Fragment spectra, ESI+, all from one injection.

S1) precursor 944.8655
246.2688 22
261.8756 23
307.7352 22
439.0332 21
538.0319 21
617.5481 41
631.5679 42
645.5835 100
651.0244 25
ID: Lipid: TG 57:3 (C60H110O6, [M+NH4]+). Only the total of carbons and double bonds is known.
Peaks: 617.5481: C40H73O4+; 631.5679: C41H75O4+; 645.5835: C42H77O4+

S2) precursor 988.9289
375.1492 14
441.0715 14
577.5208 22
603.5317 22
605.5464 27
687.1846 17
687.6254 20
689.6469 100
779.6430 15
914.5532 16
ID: Level 3: TG 60:2 | C63H118O6 | [M+NH4]+.
Peaks: 577.5208: C37H69O4+; 689.6469: C45H85O4+

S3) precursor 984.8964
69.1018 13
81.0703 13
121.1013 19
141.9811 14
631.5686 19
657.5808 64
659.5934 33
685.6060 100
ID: [M+NH4]+ of TG 60:4, C63H114O6 (rule-based lipid annotation).
Peaks: 81.0703: C6H9+; 121.1013: C9H13+; 631.5686: C41H75O4+; 657.5808: C43H77O4+

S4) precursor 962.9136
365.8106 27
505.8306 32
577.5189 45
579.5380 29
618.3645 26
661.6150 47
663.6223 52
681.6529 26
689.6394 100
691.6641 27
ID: Lipid: TG 58:1 (C61H116O6, [M+NH4]+). Sum composition; the individual chains are not resolved.
Peaks: 577.5189: C37H69O4+; 579.5380: C37H71O4+; 661.6150: C43H81O4+; 691.6641: C45H87O4+

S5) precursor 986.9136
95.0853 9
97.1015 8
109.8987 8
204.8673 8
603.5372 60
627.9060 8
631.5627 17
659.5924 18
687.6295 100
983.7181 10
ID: triacylglycerol; TG 60:3; C63H116O6; [M+NH4]+. Only the total of carbons and double bonds is known.
Peaks: 95.0853: C7H11+; 97.1015: C7H13+; 603.5372: C39H71O4+; 687.6295: C45H83O4+

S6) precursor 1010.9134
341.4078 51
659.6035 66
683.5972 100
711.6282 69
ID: Composition C65H120NO6+; not identified further. Class: Glycerolipids.
Peaks: 683.5972: C45H79O4+; 711.6282: C47H83O4+

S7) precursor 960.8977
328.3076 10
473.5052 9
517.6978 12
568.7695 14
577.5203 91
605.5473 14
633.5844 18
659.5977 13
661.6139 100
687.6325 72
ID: Lipid: TG 58:2 (C61H114O6, [M+NH4]+).
Peaks: 577.5203: C37H69O4+; 633.5844: C41H77O4+; 659.5977: C43H79O4+; 661.6139: C43H81O4+; 687.6325: C45H83O4+

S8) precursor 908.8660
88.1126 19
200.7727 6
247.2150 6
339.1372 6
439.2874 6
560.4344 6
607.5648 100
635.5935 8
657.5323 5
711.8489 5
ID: Composition C57H114NO6+; not identified further. Class: Glycerolipids.
Peaks: 607.5648: C39H75O4+

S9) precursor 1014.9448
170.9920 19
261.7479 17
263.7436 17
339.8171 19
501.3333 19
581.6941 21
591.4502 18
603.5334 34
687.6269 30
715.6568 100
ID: Lipid: TG 62:3 (C65H120O6, [M+NH4]+). Only the total of carbons and double bonds is known.
Peaks: 603.5334: C39H71O4+; 687.6269: C45H83O4+

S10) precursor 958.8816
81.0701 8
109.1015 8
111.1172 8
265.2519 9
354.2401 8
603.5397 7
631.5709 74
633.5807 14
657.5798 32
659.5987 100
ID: [M+NH4]+ of TG 58:3, C61H112O6 (rule-based lipid annotation). Sum composition; the individual chains are not resolved.
Peaks: 81.0701: C6H9+; 109.1015: C8H13+; 111.1172: C8H15+; 265.2519: C18H33O+; 633.5807: C41H77O4+; 657.5798: C43H77O4+; 659.5987: C43H79O4+

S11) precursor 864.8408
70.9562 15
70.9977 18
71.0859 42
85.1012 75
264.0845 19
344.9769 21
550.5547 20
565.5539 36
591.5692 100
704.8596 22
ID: Composition C55H110NO5+; not identified further. Class: Glycerolipids.
Peaks: 71.0859: C5H11+; 85.1012: C6H13+; 550.5547: C36H72NO2+; 565.5539: C37H73O3+; 591.5692: C39H75O3+

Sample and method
Species: Homo sapiens
Acquired on: Thermo Q Exactive Orbitrap
Sample metadata: method: positive polarity, reversed-phase C18; strain: LNCaP AI; material: LNCaP AI cells; extract: butanol-methanol (1:1); chromatography: Reversed phase; Acquity CSH C18 (100 x 2.1mm, 1.7um)
Project: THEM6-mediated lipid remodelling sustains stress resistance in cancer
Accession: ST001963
